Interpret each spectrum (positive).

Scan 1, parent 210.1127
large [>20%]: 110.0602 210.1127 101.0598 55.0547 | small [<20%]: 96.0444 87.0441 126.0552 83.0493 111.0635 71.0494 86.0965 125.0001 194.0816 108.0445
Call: Ion formula C11H16NO3+; adduct and structure open. Estimated probability 0.99. Observed at 18 s.
Candidates for C11H15NO3 [M+H]+, with the chance of each: 5-(4-methyl-2-oxo-1-pyridinyl)pentanoic acid, Cc1ccn(CCCCC(=O)O)c(=O)c1: 6% | 5-(3-methyl-2-oxo-1-pyridinyl)pentanoic acid, Cc1cccn(CCCCC(=O)O)c1=O: 4% | not listed: 90%
Fragment ions: 55.0547 C4H7+ | 71.0494 C4H7O+ | 83.0493 C5H7O+ | 86.0965 C5H12N+ | 87.0441 C4H7O2+ | 96.0444 C5H6NO+ | 101.0598 C5H9O2+ | 108.0445 C6H6NO+ | 110.0602 C6H8NO+ | 126.0552 C6H8NO2+ (loss of C5H8O) | 194.0816 C10H12NO3+ (loss of CH4) | 210.1127 C11H16NO3+ precursor

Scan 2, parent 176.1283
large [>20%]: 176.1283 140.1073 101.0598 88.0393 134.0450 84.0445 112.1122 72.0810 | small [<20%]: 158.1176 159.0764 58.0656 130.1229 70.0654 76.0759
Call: Ion C8H18NO3+, likely [M+H]+ of C8H17NO3; structure open. Estimated probability 0.95. Observed at 19 s.
Candidates for C8H17NO3 [M+H]+, with the chance of each: 5-(2-hydroxypropylamino)pentanoic acid, CC(O)CNCCCCC(=O)O: 33% | 5-(1-hydroxypropan-2-ylamino)pentanoic acid, CC(CO)NCCCCC(=O)O: 6% | not listed: 61%
Fragment ions: 58.0656 C3H8N+ | 70.0654 C4H8N+ | 72.0810 C4H10N+ | 76.0759 C3H10NO+ | 84.0445 C4H6NO+ (loss of C4H12O2) | 88.0393 C3H6NO2+ (loss of C5H12O) | 101.0598 C5H9O2+ (loss of C3H9NO) | 112.1122 C7H14N+ (loss of CH2O2 + H2O) | 130.1229 C7H16NO+ (loss of CH2O2) | 140.1073 C8H14NO+ (loss of 2 H2O) | 158.1176 C8H16NO2+ (loss of H2O) | 176.1283 C8H18NO3+ precursor

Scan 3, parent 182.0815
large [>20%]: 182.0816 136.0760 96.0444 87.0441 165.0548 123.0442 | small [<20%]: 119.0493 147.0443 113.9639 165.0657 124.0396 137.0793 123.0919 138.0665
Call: Ion formula C9H12NO3+; adduct and structure open. Estimated probability 1.00. Observed at 17 s.
Fragment ions: 87.0441 C4H7O2+ (loss of C5H5NO) | 96.0444 C5H6NO+ (loss of C4H6O2) | 119.0493 C8H7O+ (loss of CH5NO2) | 123.0442 C7H7O2+ (loss of C2H5NO) | 124.0396 C6H6NO2+ (loss of C3H6O) | 136.0760 C8H10NO+ (loss of CH2O2) | 147.0443 C9H7O2+ (loss of H2O + NH3) | 165.0548 C9H9O3+ (loss of NH3) | 182.0816 C9H12NO3+ precursor

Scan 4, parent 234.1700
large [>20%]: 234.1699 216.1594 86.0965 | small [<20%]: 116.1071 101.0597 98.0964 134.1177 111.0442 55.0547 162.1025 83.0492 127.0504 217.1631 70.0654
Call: Ion C11H24NO4+, likely [M+H]+ of C11H23NO4; structure open. Estimated probability 0.83. Observed at 21 s.
Fragment ions: 55.0547 C4H7+ | 70.0654 C4H8N+ | 83.0492 C5H7O+ | 86.0965 C5H12N+ | 98.0964 C6H12N+ | 101.0597 C5H9O2+ | 111.0442 C6H7O2+ | 116.1071 C6H14NO+ | 134.1177 C6H16NO2+ | 216.1594 C11H22NO3+ (loss of H2O) | 234.1699 C11H24NO4+ precursor

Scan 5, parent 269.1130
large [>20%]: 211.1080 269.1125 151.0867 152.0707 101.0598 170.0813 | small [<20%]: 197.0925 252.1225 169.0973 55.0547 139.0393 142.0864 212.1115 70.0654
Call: Ion formula C12H17N2O5+; adduct and structure open. Likely class: Carboxylic acids and derivatives. Estimated probability 1.00. Observed at 25 s.
Fragment ions: 55.0547 C4H7+ | 70.0654 C4H8N+ | 101.0598 C5H9O2+ | 139.0393 C7H7O3+ | 142.0864 C7H12NO2+ | 151.0867 C8H11N2O+ | 152.0707 C8H10NO2+ | 169.0973 C8H13N2O2+ | 170.0813 C8H12NO3+ (loss of C4H5NO2) | 197.0925 C9H13N2O3+ (loss of C3H4O2) | 211.1080 C10H15N2O3+ (loss of C2H2O2) | 269.1125 C12H17N2O5+ precursor

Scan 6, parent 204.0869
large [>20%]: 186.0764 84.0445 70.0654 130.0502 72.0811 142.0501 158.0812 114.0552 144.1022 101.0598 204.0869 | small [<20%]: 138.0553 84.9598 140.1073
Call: Ion formula C8H14NO5+; adduct and structure open. Estimated probability 1.00. Observed at 18 s.
Fragment ions: 70.0654 C4H8N+ | 72.0811 C4H10N+ | 84.0445 C4H6NO+ | 101.0598 C5H9O2+ | 114.0552 C5H8NO2+ (loss of C3H6O3) | 130.0502 C5H8NO3+ (loss of C3H6O2) | 138.0553 C7H8NO2+ (loss of CH6O3) | 142.0501 C6H8NO3+ (loss of C2H6O2) | 158.0812 C7H12NO3+ (loss of CH2O2) | 186.0764 C8H12NO4+ (loss of H2O) | 204.0869 C8H14NO5+ precursor

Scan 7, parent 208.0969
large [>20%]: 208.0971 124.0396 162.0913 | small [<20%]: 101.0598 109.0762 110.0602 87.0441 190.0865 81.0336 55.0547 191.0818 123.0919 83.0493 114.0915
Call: Ion formula C11H14NO3+; adduct and structure open. Estimated probability 0.98. Observed at 24 s.
Fragment ions: 55.0547 C4H7+ | 81.0336 C5H5O+ | 83.0493 C5H7O+ | 87.0441 C4H7O2+ | 101.0598 C5H9O2+ | 110.0602 C6H8NO+ (loss of C5H6O2) | 124.0396 C6H6NO2+ (loss of C5H8O) | 162.0913 C10H12NO+ (loss of CH2O2) | 190.0865 C11H12NO2+ (loss of H2O) | 208.0971 C11H14NO3+ precursor

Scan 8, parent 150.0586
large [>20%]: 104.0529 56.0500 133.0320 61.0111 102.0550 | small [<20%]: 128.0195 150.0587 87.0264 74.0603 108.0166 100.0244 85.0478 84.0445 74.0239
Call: Level 2: Methionine | C5H11NO2S | [M+H]+ | CSCCC(N)C(=O)O. Class: Carboxylic acids and derivatives. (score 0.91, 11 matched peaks). Observed at 18 s.
Fragment ions: 56.0500 C3H6N+ (loss of C2H6O2S) | 61.0111 C2H5S+ (loss of C3H7NO2) | 74.0239 C2H4NO2+ (loss of C3H8S) | 74.0603 C3H8NO+ (loss of C2H4OS) | 84.0445 C4H6NO+ (loss of CH6OS) | 87.0264 C4H7S+ (loss of CH5NO2) | 102.0550 C4H8NO2+ (loss of CH4S) | 104.0529 C4H10NS+ (loss of CH2O2) | 133.0320 C5H9O2S+ (loss of NH3) | 150.0587 C5H12NO2S+ precursor

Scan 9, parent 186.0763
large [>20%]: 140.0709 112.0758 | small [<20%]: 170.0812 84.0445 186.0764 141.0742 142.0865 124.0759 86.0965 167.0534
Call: Ion formula C8H12NO4+; adduct and structure open. Estimated probability 1.00. Observed at 23 s.
Candidates for C8H11NO4 [M+H]+, with the chance of each: 1-(2-oxopropanoyl)pyrrolidine-2-carboxylic acid, CC(=O)C(=O)N1CCCC1C(=O)O: 23% | not listed: 77%
Fragment ions: 84.0445 C4H6NO+ | 112.0758 C6H10NO+ (loss of C2H2O3) | 140.0709 C7H10NO2+ (loss of CH2O2) | 142.0865 C7H12NO2+ (loss of CO2) | 186.0764 C8H12NO4+ precursor

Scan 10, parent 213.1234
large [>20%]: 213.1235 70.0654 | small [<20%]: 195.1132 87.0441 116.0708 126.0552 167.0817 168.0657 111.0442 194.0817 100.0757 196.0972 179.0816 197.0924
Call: Ion C10H17N2O3+, likely [M+H]+ of C10H16N2O3; structure open. Likely class: Carboxylic acids and derivatives. Estimated probability 0.72. Observed at 20 s.
Fragment ions: 70.0654 C4H8N+ | 87.0441 C4H7O2+ | 100.0757 C5H10NO+ | 111.0442 C6H7O2+ | 116.0708 C5H10NO2+ (loss of C5H7NO) | 126.0552 C6H8NO2+ (loss of C4H9NO) | 167.0817 C8H11N2O2+ (loss of C2H6O) | 168.0657 C8H10NO3+ (loss of C2H7N) | 179.0816 C9H11N2O2+ (loss of CH6O) | 195.1132 C10H15N2O2+ (loss of H2O) | 196.0972 C10H14NO3+ (loss of NH3) | 197.0924 C9H13N2O3+ (loss of CH4) | 213.1235 C10H17N2O3+ precursor

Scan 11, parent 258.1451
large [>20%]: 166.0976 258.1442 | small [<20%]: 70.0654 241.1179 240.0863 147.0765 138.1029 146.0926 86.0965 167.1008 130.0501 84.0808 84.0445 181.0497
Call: Ion C11H20N3O4+, likely [M+H]+ of C11H19N3O4; structure open. Likely class: Carboxylic acids and derivatives. Estimated probability 0.87. Observed at 22 s.
Fragment ions: 70.0654 C4H8N+ | 84.0445 C4H6NO+ | 84.0808 C5H10N+ | 86.0965 C5H12N+ | 130.0501 C5H8NO3+ | 138.1029 C7H12N3+ | 146.0926 C5H12N3O2+ | 147.0765 C5H11N2O3+ | 166.0976 C8H12N3O+ (loss of C3H8O3) | 241.1179 C11H17N2O4+ (loss of NH3) | 258.1442 C11H20N3O4+ precursor

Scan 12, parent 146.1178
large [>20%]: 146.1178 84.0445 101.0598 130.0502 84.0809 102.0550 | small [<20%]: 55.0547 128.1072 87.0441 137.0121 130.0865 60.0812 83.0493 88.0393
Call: Ion formula C7H16NO2+; adduct and structure open. Estimated probability 1.00. Observed at 16 s.
Fragment ions: 55.0547 C4H7+ (loss of C3H9NO2) | 60.0812 C3H10N+ (loss of C4H6O2) | 83.0493 C5H7O+ (loss of C2H9NO) | 84.0445 C4H6NO+ (loss of C3H10O) | 84.0809 C5H10N+ (loss of C2H6O2) | 87.0441 C4H7O2+ (loss of C3H9N) | 88.0393 C3H6NO2+ (loss of C4H10) | 101.0598 C5H9O2+ (loss of C2H7N) | 102.0550 C4H8NO2+ (loss of C3H8) | 128.1072 C7H14NO+ (loss of H2O) | 130.0865 C6H12NO2+ (loss of CH4) | 146.1178 C7H16NO2+ precursor

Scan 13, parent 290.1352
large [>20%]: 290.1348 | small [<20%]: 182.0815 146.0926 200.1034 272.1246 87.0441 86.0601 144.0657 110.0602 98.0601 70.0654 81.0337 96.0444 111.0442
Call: Ion formula C11H20N3O6+; adduct and structure open. Estimated probability 0.93. Observed at 17 s.
Fragment ions: 70.0654 C4H8N+ | 81.0337 C5H5O+ | 86.0601 C4H8NO+ | 87.0441 C4H7O2+ | 96.0444 C5H6NO+ | 98.0601 C5H8NO+ | 110.0602 C6H8NO+ | 111.0442 C6H7O2+ | 144.0657 C6H10NO3+ | 146.0926 C5H12N3O2+ | 182.0815 C9H12NO3+ | 200.1034 C8H14N3O3+ (loss of C3H6O3) | 272.1246 C11H18N3O5+ (loss of H2O) | 290.1348 C11H20N3O6+ precursor

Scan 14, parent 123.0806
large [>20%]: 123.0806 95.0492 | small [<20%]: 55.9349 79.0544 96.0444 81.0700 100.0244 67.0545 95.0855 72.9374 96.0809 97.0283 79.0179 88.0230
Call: Ion C8H11O+, likely [M+H]+ of C8H10O; structure open. Estimated probability 0.90. Observed at 3 s.
Fragment ions: 67.0545 C5H7+ (loss of C3H4O) | 79.0179 C5H3O+ (loss of C3H8) | 79.0544 C6H7+ (loss of C2H4O) | 81.0700 C6H9+ (loss of C2H2O) | 95.0492 C6H7O+ (loss of C2H4) | 95.0855 C7H11+ (loss of CO) | 123.0806 C8H11O+ precursor

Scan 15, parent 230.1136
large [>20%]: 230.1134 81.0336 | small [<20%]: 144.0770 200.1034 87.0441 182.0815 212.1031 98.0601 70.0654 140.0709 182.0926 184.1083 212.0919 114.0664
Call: Ion formula C9H16N3O4+; adduct and structure open. Estimated probability 0.93. Observed at 22 s.
Fragment ions: 70.0654 C4H8N+ | 81.0336 C5H5O+ | 87.0441 C4H7O2+ | 98.0601 C5H8NO+ | 114.0664 C4H8N3O+ | 140.0709 C7H10NO2+ (loss of C2H6N2O2) | 144.0770 C5H10N3O2+ (loss of C4H6O2) | 182.0926 C8H12N3O2+ (loss of CH4O2) | 184.1083 C8H14N3O2+ (loss of CH2O2) | 200.1034 C8H14N3O3+ (loss of CH2O) | 212.1031 C9H14N3O3+ (loss of H2O) | 230.1134 C9H16N3O4+ precursor

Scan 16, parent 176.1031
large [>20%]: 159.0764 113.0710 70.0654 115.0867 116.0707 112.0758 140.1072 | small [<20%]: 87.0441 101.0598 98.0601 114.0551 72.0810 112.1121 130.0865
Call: [M+H]+ of C6H13N3O3. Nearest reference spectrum Citrulline, N=C(O)NCCCC(N)C(=O)O; the fit is partial, so an isomer is as likely. Class: Organic acids and derivatives > Carboxylic acids and derivatives. Observed at 15 s.
Fragment ions: 70.0654 C4H8N+ | 113.0710 C5H9N2O+ (loss of CH5NO2) | 114.0551 C5H8NO2+ (loss of CH6N2O) | 115.0867 C5H11N2O+ (loss of CH3NO2) | 116.0707 C5H10NO2+ (loss of CH4N2O) | 159.0764 C6H11N2O3+ (loss of NH3)

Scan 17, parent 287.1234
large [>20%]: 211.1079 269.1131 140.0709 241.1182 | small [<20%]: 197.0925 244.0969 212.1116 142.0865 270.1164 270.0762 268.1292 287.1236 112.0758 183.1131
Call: Ion C12H19N2O6+, likely [M+H]+ of C12H18N2O6; structure open. Estimated probability 0.81. Observed at 24 s.
Fragment ions: 112.0758 C6H10NO+ | 140.0709 C7H10NO2+ | 142.0865 C7H12NO2+ | 183.1131 C9H15N2O2+ | 197.0925 C9H13N2O3+ (loss of C3H6O3) | 211.1079 C10H15N2O3+ (loss of C2H4O3) | 241.1182 C11H17N2O4+ (loss of CH2O2) | 269.1131 C12H17N2O5+ (loss of H2O) | 287.1236 C12H19N2O6+ precursor

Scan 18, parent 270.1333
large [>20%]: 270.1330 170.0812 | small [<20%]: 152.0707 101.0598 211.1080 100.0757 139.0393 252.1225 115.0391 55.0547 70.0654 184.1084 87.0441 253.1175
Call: Ion formula C13H20NO5+; adduct and structure open. Another ion of the same compound would help confirm this. Estimated probability 0.95. Observed at 23 s.
Fragment ions: 55.0547 C4H7+ | 70.0654 C4H8N+ | 87.0441 C4H7O2+ | 100.0757 C5H10NO+ | 101.0598 C5H9O2+ | 115.0391 C5H7O3+ | 139.0393 C7H7O3+ | 152.0707 C8H10NO2+ | 170.0812 C8H12NO3+ | 252.1225 C13H18NO4+ (loss of H2O) | 270.1330 C13H20NO5+ precursor

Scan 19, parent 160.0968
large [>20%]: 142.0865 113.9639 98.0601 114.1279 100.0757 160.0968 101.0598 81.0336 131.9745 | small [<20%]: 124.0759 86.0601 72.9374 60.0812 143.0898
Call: Ion C7H14NO3+, likely [M+H]+ of C7H13NO3; structure open. Estimated probability 0.93. Observed at 24 s.
Candidates for C7H13NO3 [M+H]+, with the chance of each: 1-(2,3-dihydroxypropyl)pyrrolidin-2-one, O=C1CCCN1CC(O)CO (in silico): 12% | not listed: 88%
Fragment ions: 60.0812 C3H10N+ | 81.0336 C5H5O+ (loss of C2H9NO2) | 86.0601 C4H8NO+ (loss of C3H6O2) | 98.0601 C5H8NO+ (loss of C2H6O2) | 100.0757 C5H10NO+ (loss of C2H4O2) | 101.0598 C5H9O2+ (loss of C2H5NO) | 124.0759 C7H10NO+ (loss of 2 H2O) | 142.0865 C7H12NO2+ (loss of H2O) | 160.0968 C7H14NO3+ precursor

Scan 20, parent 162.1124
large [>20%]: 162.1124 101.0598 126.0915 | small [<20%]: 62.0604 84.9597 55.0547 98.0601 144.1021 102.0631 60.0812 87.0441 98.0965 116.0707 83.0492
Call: Ion formula C7H16NO3+; adduct and structure open. Estimated probability 1.00. Observed at 15 s.
Fragment ions: 55.0547 C4H7+ | 60.0812 C3H10N+ | 62.0604 C2H8NO+ | 83.0492 C5H7O+ (loss of C2H9NO2) | 87.0441 C4H7O2+ (loss of C3H9NO) | 98.0601 C5H8NO+ (loss of C2H8O2) | 98.0965 C6H12N+ (loss of CH2O2 + H2O) | 101.0598 C5H9O2+ (loss of C2H7NO) | 116.0707 C5H10NO2+ (loss of C2H6O) | 126.0915 C7H12NO+ (loss of 2 H2O) | 144.1021 C7H14NO2+ (loss of H2O) | 162.1124 C7H16NO3+ precursor

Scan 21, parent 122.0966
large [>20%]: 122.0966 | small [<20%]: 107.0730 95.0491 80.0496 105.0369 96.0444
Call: Ion C8H12N+, likely [M+H]+ of C8H11N; structure open. Estimated probability 0.94. Observed at 20 s.
Candidates for C8H11N [M+H]+, with the chance of each: N,N-Dimethylaniline, CN(C)c1ccccc1: 30% | 2,4,6-Trimethylpyridine, Cc1cc(C)nc(C)c1: 7% | 3,4-Dimethylaniline, Cc1ccc(N)cc1C: 4% | not listed: 59%
Fragment ions: 80.0496 C5H6N+ (loss of C3H6) | 107.0730 C7H9N+• | 122.0966 C8H12N+ precursor

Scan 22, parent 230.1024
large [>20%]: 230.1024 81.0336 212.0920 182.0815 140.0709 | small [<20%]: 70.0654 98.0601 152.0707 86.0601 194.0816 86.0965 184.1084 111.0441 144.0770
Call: Ion formula C10H16NO5+; adduct and structure open. Estimated probability 0.99. Observed at 23 s.
Fragment ions: 70.0654 C4H8N+ | 81.0336 C5H5O+ | 86.0601 C4H8NO+ | 86.0965 C5H12N+ | 98.0601 C5H8NO+ | 111.0441 C6H7O2+ | 140.0709 C7H10NO2+ (loss of C3H6O3) | 152.0707 C8H10NO2+ (loss of C2H6O3) | 182.0815 C9H12NO3+ (loss of CH4O2) | 194.0816 C10H12NO3+ (loss of 2 H2O) | 212.0920 C10H14NO4+ (loss of H2O) | 230.1024 C10H16NO5+ precursor

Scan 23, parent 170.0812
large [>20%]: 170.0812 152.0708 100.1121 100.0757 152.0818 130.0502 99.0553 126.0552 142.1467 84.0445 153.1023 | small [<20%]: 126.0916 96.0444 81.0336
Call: Ion formula C8H12NO3+; adduct and structure open. Estimated probability 0.99. Observed at 19 s.
Fragment ions: 81.0336 C5H5O+ (loss of C3H7NO2) | 84.0445 C4H6NO+ (loss of C4H6O2) | 96.0444 C5H6NO+ (loss of C3H6O2) | 100.0757 C5H10NO+ (loss of C3H2O2) | 126.0552 C6H8NO2+ (loss of C2H4O) | 126.0916 C7H12NO+ (loss of CO2) | 130.0502 C5H8NO3+ (loss of C3H4) | 152.0708 C8H10NO2+ (loss of H2O) | 170.0812 C8H12NO3+ precursor

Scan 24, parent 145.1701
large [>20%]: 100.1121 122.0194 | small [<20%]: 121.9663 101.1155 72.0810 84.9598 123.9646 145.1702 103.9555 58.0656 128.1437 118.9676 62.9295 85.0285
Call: Ion C8H21N2+, likely [M+H]+ of C8H20N2; structure open. Likely class: Organonitrogen compounds. Estimated probability 0.91. Observed at 4 s.
Candidates for C8H20N2 [M+H]+, with the chance of each: N,N'-diethylbutane-1,4-diamine, CCNCCCCNCC: 17% | not listed: 83%
Fragment ions: 72.0810 C4H10N+ (loss of C4H11N) | 100.1121 C6H14N+ (loss of C2H7N) | 145.1702 C8H21N2+ precursor

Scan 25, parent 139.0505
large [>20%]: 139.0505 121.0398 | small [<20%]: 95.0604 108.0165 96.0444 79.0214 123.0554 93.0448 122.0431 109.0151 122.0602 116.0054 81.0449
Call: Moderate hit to Urocanic acid, O=C(O)C=Cc1c[nH]cn1; C6H6N2O2 as [M+H]+. The formula is firmer than the structure. Belongs to Organoheterocyclic compounds / Azoles. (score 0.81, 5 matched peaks). Observed at 17 s.
Fragment ions: 93.0448 C5H5N2+ (loss of CH2O2) | 95.0604 C5H7N2+ (loss of CO2) | 121.0398 C6H5N2O+ (loss of H2O) | 139.0505 C6H7N2O2+ precursor

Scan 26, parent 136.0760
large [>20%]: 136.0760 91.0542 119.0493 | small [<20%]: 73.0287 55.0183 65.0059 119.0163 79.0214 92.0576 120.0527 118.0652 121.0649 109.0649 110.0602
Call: Ion formula C8H10NO+; adduct and structure open. Possibly formed in the source. Estimated probability 1.00. Observed at 20 s.
Fragment ions: 55.0183 C3H3O+ (loss of C5H7N) | 91.0542 C7H7+ (loss of CH3NO) | 118.0652 C8H8N+ (loss of H2O) | 119.0493 C8H7O+ (loss of NH3) | 136.0760 C8H10NO+ precursor

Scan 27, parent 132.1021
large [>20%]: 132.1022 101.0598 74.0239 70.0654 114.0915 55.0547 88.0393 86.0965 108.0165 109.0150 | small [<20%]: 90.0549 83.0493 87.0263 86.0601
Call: Ion C6H14NO2+, likely [M+H]+ of C6H13NO2; structure open. Estimated probability 0.96. Observed at 16 s.
Candidates for C6H13NO2 [M+H]+, with the chance of each: 5-(methylamino)pentanoic acid, CNCCCCC(=O)O: 34% | not listed: 66%
Fragment ions: 55.0547 C4H7+ (loss of C2H7NO2) | 70.0654 C4H8N+ (loss of C2H6O2) | 74.0239 C2H4NO2+ (loss of C4H10) | 83.0493 C5H7O+ (loss of CH7NO) | 86.0601 C4H8NO+ (loss of C2H6O) | 86.0965 C5H12N+ (loss of CH2O2) | 88.0393 C3H6NO2+ (loss of C3H8) | 90.0549 C3H8NO2+ (loss of C3H6) | 101.0598 C5H9O2+ (loss of CH5N) | 114.0915 C6H12NO+ (loss of H2O) | 132.1022 C6H14NO2+ precursor

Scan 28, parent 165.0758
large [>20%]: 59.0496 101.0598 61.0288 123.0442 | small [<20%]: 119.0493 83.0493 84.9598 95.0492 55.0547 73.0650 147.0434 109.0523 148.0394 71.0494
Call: Ion C6H13O5+, likely [M+H]+ of C6H12O5; structure open. Estimated probability 0.98. Observed at 23 s.
Fragment ions: 55.0547 C4H7+ | 59.0496 C3H7O+ | 61.0288 C2H5O2+ | 71.0494 C4H7O+ (loss of C2H6O4) | 73.0650 C4H9O+ (loss of C2H4O4) | 83.0493 C5H7O+ (loss of CH6O4) | 101.0598 C5H9O2+ (loss of CH2O2 + H2O)

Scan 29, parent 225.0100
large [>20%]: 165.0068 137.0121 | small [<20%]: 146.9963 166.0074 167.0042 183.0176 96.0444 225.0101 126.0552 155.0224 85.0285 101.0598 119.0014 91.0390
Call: Ion C7H10KN2O2S+, likely [M+K]+ of C7H10N2O2S; structure open. Likely class: Benzene and substituted derivatives. Estimated probability 0.99. Observed at 17 s.
Candidates for C7H10N2O2S [M+K]+, with the chance of each: Mafenide, NCc1ccc(S(N)(=O)=O)cc1: 33% | 5-ethyl-5-methyl-2-sulfanylidene-1,3-diazinane-4,6-dione, CCC1(C)C(=O)NC(=S)NC1=O: 3% | not listed: 64%
Fragment ions: 85.0285 C4H5O2+ | 96.0444 C5H6NO+ | 101.0598 C5H9O2+ | 126.0552 C6H8NO2+ (loss of CH2KNS) | 137.0121 C4H6KN2O+ (loss of C3H4OS) | 146.9963 C5H4KN2O+ (loss of C2H6OS) | 155.0224 C4H8KN2O2+ (loss of C3H2S) | 165.0068 C5H6KN2O2+ (loss of C2H4S) | 167.0042 C5H8KN2S+ (loss of C2H2O2) | 225.0101 C7H10KN2O2S+ precursor

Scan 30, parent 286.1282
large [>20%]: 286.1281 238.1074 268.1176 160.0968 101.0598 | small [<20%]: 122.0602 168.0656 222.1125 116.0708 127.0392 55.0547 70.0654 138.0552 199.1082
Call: Formula C13H19NO6 ([M+H]+), rings plus double bonds: 5. No structure assigned. Observed at 20 s.
Fragment ions: 55.0547 C4H7+ | 70.0654 C4H8N+ | 101.0598 C5H9O2+ | 116.0708 C5H10NO2+ | 122.0602 C7H8NO+ | 127.0392 C6H7O3+ | 138.0552 C7H8NO2+ | 160.0968 C7H14NO3+ | 168.0656 C8H10NO3+ | 222.1125 C12H16NO3+ (loss of CH2O2 + H2O) | 238.1074 C12H16NO4+ (loss of CH4O2) | 268.1176 C13H18NO5+ (loss of H2O) | 286.1281 C13H20NO6+ precursor

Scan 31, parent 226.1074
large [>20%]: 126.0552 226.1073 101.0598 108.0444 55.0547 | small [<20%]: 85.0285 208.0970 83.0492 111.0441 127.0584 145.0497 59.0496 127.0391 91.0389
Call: Ion C11H16NO4+, likely [M+H]+ of C11H15NO4; structure open. Estimated probability 0.85. Observed at 20 s.
Fragment ions: 55.0547 C4H7+ | 59.0496 C3H7O+ | 83.0492 C5H7O+ | 85.0285 C4H5O2+ | 91.0389 C3H7O3+ | 101.0598 C5H9O2+ | 108.0444 C6H6NO+ | 111.0441 C6H7O2+ | 126.0552 C6H8NO2+ | 127.0391 C6H7O3+ (loss of C5H9NO) | 145.0497 C6H9O4+ (loss of C5H7N) | 208.0970 C11H14NO3+ (loss of H2O) | 226.1073 C11H16NO4+ precursor

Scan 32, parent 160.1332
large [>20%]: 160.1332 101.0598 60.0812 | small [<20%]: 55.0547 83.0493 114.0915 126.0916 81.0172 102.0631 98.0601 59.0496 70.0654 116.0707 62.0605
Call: Ion formula C8H18NO2+; adduct and structure open. Estimated probability 1.00. Observed at 16 s.
Fragment ions: 55.0547 C4H7+ | 60.0812 C3H10N+ | 83.0493 C5H7O+ (loss of C3H11NO) | 101.0598 C5H9O2+ (loss of C3H9N) | 114.0915 C6H12NO+ (loss of C2H6O) | 126.0916 C7H12NO+ (loss of CH6O) | 160.1332 C8H18NO2+ precursor

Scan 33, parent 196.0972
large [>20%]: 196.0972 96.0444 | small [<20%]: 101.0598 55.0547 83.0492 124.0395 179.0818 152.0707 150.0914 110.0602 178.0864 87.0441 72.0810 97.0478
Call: Ion formula C10H14NO3+; adduct and structure open. Estimated probability 0.99. Observed at 19 s.
Fragment ions: 55.0547 C4H7+ | 72.0810 C4H10N+ | 83.0492 C5H7O+ | 87.0441 C4H7O2+ | 96.0444 C5H6NO+ | 101.0598 C5H9O2+ (loss of C5H5NO) | 110.0602 C6H8NO+ (loss of C4H6O2) | 124.0395 C6H6NO2+ (loss of C4H8O) | 150.0914 C9H12NO+ (loss of CH2O2) | 152.0707 C8H10NO2+ (loss of C2H4O) | 178.0864 C10H12NO2+ (loss of H2O) | 196.0972 C10H14NO3+ precursor

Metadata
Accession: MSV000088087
